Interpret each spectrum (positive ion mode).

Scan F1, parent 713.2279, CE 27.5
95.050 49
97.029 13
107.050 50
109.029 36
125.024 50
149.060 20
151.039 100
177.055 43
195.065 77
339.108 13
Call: Main product ions: 195.065 C10H11O4+, 151.039 C8H7O3+, 125.024 C6H5O3+, 107.050 C7H7O+. The ion is C32H41O18+.

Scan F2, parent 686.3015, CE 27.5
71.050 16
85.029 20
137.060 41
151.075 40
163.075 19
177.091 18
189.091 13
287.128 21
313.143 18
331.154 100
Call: Fragments: 331.154 C19H23O5+, 137.060 C8H9O2+. Likely formula C32H44O15 ([M+NH4]+, ion C32H48NO15+).
Chance of each structure for C32H44O15 [M+NH4]+: COc1cc(C2Oc3c(OC)cc(CCCO)cc3C2COC2OC(COC3OC(C)C(O)C(O)C3O)C(O)C(O)C2O)ccc1O (0.11); COc1cc(C2Oc3c(OC)cc(CCCOC4OC(CO)C(O)C(O)C4O)cc3C2COC2OC(C)C(O)C(O)C2O)ccc1O (0.05); COc1cc(C2Oc3c(OC)cc(CCCO)cc3C2COC2OC(CO)C(O)C(O)C2O)ccc1OC1OC(C)C(O)C(O)C1O (in silico) (0.05); other (0.79)

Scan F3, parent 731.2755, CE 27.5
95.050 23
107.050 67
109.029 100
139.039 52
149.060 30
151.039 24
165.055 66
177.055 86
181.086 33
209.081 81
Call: Assigned ions: 209.081 C11H13O4+, 177.055 C10H9O3+, 109.029 C6H5O2+. Best ion formula, uncertain: C33H47O18+.

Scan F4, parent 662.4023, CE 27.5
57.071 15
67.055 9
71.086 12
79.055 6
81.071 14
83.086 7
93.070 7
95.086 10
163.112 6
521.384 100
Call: Fragment formulas: 521.384 C31H53O6+, 81.071 C6H9+, 71.086 C5H11+, 57.071 C4H9+. The ion is C33H61NO10P+.

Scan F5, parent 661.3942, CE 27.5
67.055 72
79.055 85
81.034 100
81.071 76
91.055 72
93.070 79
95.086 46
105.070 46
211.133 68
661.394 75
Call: Fragments: 93.070 C7H9+, 81.034 C5H5O+, 79.055 C6H7+. The ion is C37H57O10+.

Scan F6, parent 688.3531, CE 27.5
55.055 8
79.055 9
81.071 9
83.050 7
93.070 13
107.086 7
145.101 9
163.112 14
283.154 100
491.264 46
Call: Likely formula C33H50O14 ([M+NH4]+, ion C33H54NO14+).

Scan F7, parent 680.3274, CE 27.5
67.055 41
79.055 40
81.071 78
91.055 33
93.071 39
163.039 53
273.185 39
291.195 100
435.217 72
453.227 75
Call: Fragments: 453.227 C27H33O6+, 291.195 C18H27O3+, 81.071 C6H9+. Likely formula C34H46O13 ([M+NH4]+, ion C34H50NO13+).

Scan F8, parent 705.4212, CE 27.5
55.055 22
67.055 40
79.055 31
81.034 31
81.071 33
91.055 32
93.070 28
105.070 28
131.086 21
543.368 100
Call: Fragment formulas: 543.368 C33H51O6+, 67.055 C5H7+. The ion is C39H61O11+.

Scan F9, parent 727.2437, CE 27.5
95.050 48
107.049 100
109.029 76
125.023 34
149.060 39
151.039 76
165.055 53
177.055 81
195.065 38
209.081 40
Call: Peaks explained: 177.055 C10H9O3+, 109.029 C6H5O2+, 107.049 C7H7O+. The ion is C33H43O18+.

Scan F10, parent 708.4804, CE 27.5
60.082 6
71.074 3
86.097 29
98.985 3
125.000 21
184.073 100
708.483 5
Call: Assigned ions: 184.073 C5H15NO4P+, 86.097 C5H12N+. The ion is C36H71NO10P+. Likely class: Glycerophospholipids.

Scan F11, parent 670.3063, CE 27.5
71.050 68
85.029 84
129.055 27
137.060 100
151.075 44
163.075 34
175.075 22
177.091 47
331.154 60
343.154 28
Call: Fragment formulas: 137.060 C8H9O2+, 85.029 C4H5O2+, 71.050 C4H7O+. Likely formula C32H44O14 ([M+NH4]+, ion C32H48NO14+). Likely class: 2-arylbenzofuran flavonoids.

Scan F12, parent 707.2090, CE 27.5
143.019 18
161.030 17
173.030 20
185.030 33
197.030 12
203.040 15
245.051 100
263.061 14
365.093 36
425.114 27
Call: Unknown.

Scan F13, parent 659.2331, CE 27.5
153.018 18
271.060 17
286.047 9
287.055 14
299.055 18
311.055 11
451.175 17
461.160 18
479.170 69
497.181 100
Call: Fragment formulas: 497.181 C27H29O9+, 479.170 C27H27O8+, 461.160 C27H25O7+, 299.055 C16H11O6+, 271.060 C15H11O5+, 153.018 C7H5O4+. Likely formula C33H38O14 ([M+H]+, ion C33H39O14+).

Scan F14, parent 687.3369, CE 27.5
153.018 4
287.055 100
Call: Fragments: 287.055 C15H11O6+, 153.018 C7H5O4+. The ion is C37H51O12+.

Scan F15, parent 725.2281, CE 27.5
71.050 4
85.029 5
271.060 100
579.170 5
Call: The precursor loses C6H10O4 (an anhydro-deoxyhexose) to 579.170. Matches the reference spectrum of Ligustroflavone. Formula C33H40O18, ion [M+H]+, structure CC1OC(OCC2OC(Oc3cc(O)c4c(=O)cc(-c5ccc(O)cc5)oc4c3)C(OC3OC(C)C(O)C(O)C3O)C(O)C2O)C(O)C(O)C1O. Stereochemistry is not determined.

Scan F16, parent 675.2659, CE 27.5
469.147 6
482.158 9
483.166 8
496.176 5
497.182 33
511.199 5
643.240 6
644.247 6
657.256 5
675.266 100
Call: Fragments: 657.256 C33H39F2N4O6S+, 643.240 C32H37F2N4O6S+, 469.147 C26H23F2O6+. Ion C33H41F2N4O7S+; neutral C33H40F2N4O7S, RDBE 15; structure open.

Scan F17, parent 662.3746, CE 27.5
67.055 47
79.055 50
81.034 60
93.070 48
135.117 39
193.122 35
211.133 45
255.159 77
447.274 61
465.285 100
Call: Fragment formulas: 465.285 C26H41O7+, 255.159 C14H23O4+, 81.034 C5H5O+, 79.055 C6H7+. Likely formula C32H52O13 ([M+NH4]+, ion C32H56NO13+).

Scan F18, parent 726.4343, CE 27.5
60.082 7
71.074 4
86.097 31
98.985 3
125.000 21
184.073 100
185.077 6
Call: Unassigned.

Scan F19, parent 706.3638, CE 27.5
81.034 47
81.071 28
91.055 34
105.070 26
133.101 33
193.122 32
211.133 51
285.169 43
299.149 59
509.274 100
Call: Assigned ions: 509.274 C27H41O9+, 299.149 C15H23O6+, 211.133 C12H19O3+. Likely formula C33H52O15 ([M+NH4]+, ion C33H56NO15+).

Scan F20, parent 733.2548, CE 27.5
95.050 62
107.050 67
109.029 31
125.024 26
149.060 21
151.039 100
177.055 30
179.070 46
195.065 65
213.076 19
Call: Fragments: 195.065 C10H11O4+, 151.039 C8H7O3+, 107.050 C7H7O+, 95.050 C6H7O+. The ion is C32H45O19+.

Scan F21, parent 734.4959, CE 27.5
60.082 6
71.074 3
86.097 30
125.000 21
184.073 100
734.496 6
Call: Likely formula C38H72NO10P ([M+H]+, ion C38H73NO10P+).

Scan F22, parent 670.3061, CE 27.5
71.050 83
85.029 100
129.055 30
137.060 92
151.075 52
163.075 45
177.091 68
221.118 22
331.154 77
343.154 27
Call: Fragments: 137.060 C8H9O2+, 85.029 C4H5O2+, 71.050 C4H7O+. Likely formula C32H44O14 ([M+NH4]+, ion C32H48NO14+). Likely class: 2-arylbenzofuran flavonoids.

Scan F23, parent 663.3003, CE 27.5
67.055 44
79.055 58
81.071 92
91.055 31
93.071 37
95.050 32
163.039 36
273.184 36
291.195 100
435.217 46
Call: Peaks explained: 291.195 C18H27O3+, 81.071 C6H9+, 79.055 C6H7+. The ion is C34H47O13+.

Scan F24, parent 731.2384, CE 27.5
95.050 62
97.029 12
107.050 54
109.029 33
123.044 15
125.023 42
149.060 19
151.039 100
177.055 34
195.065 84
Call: Fragments: 195.065 C10H11O4+, 151.039 C8H7O3+, 107.050 C7H7O+, 95.050 C6H7O+. Best ion formula, uncertain: C32H43O19+.

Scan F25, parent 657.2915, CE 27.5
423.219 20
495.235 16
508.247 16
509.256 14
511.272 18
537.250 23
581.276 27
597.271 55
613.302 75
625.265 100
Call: Peaks explained: 625.265 C35H37N4O7+, 613.302 C35H41N4O6+. Likely formula C36H40N4O8 ([M+H]+, ion C36H41N4O8+).

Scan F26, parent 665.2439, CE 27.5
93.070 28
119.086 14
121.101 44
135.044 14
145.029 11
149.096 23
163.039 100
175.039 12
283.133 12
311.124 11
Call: Fragment formulas: 163.039 C9H7O3+, 149.096 C10H13O+, 135.044 C8H7O2+, 121.101 C9H13+, 119.086 C9H11+, 93.070 C7H9+. Best ion formula, uncertain: C32H41O15+.

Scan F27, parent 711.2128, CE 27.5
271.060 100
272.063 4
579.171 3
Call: Likely formula C32H38O18 ([M+H]+, ion C32H39O18+).
Chance of each structure for C32H38O18 [M+H]+: CC1OC(OC2C(Oc3cc(O)c4c(=O)cc(-c5ccc(O)cc5)oc4c3)OC(COC3OCC(O)C(O)C3O)C(O)C2O)C(O)C(O)C1O (in silico) (0.13); CC1OC(OCC2OC(Oc3cc(O)c4c(=O)cc(-c5ccc(O)cc5)oc4c3)C(OC3OCC(O)C(O)C3O)C(O)C2O)C(O)C(O)C1O (in silico) (0.10); other (0.77)

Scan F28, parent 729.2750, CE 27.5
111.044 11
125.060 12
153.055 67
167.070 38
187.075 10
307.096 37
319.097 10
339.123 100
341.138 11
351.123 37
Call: Assigned ions: 339.123 C20H19O5+, 153.055 C8H9O3+. The ion is C37H45O15+.

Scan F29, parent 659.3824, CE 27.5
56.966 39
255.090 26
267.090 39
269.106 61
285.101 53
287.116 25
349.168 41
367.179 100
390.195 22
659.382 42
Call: No confident match or formula.

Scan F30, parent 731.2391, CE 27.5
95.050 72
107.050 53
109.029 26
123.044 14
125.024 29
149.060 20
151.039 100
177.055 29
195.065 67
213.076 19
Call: Best ion formula, uncertain: C32H43O19+.

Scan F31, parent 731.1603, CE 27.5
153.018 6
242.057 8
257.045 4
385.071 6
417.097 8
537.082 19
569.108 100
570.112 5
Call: Peaks explained: 569.108 C31H21O11+, 537.082 C30H17O10+, 417.097 C24H17O7+, 385.071 C23H13O6+, 153.018 C7H5O4+. Likely formula C37H30O16 ([M+H]+, ion C37H31O16+).
Chance of each structure for C37H30O16 [M+H]+: COc1cc2oc(-c3ccc(O)c(O)c3)cc(=O)c2c(O)c1-c1cc(-c2cc(=O)c3c(O)cc(OC4OC(CO)C(O)C(O)C4O)cc3o2)ccc1O (in silico) (0.12); other (0.88)

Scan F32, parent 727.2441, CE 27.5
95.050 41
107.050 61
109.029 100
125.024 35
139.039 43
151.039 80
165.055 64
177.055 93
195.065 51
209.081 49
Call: Main product ions: 195.065 C10H11O4+, 177.055 C10H9O3+, 165.055 C9H9O3+, 151.039 C8H7O3+, 109.029 C6H5O2+, 107.050 C7H7O+. The ion is C33H43O18+.

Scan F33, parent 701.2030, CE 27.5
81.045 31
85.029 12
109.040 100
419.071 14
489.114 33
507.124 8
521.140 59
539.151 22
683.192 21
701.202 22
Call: Main product ions: 683.192 C28H30F3N6O11+, 109.040 C5H5N2O+, 85.029 C4H5O2+. Formula C28H31F3N6O12 ([M+H]+), rings plus double bonds: 15. No structure assigned.

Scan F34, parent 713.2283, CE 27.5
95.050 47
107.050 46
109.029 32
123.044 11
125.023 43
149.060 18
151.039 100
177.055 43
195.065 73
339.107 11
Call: Assigned ions: 195.065 C10H11O4+, 177.055 C10H9O3+, 151.039 C8H7O3+, 125.023 C6H5O3+, 107.050 C7H7O+, 95.050 C6H7O+. The ion is C32H41O18+.

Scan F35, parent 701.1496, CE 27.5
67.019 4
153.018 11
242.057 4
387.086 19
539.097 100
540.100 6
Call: Main product ions: 539.097 C30H19O10+, 387.086 C23H15O6+, 153.018 C7H5O4+. Likely formula C36H28O15 ([M+H]+, ion C36H29O15+). Likely class: Flavonoids.

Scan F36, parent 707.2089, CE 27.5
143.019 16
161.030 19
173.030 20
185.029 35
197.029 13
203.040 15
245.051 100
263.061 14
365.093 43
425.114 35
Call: Unknown.

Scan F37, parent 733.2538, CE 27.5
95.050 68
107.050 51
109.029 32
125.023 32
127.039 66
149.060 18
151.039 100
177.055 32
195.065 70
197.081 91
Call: Fragments: 197.081 C10H13O4+, 195.065 C10H11O4+, 151.039 C8H7O3+. The ion is C32H45O19+.

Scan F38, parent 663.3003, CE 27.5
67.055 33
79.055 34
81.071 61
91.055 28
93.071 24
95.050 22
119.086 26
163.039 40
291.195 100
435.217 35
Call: The ion is C34H47O13+.

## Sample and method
Study organism: Lonicera japonica
Mass spectrometer: Q Exactive
Project: Reference metabolome of Lonicera japonica, several tissues, redundant spectra removed
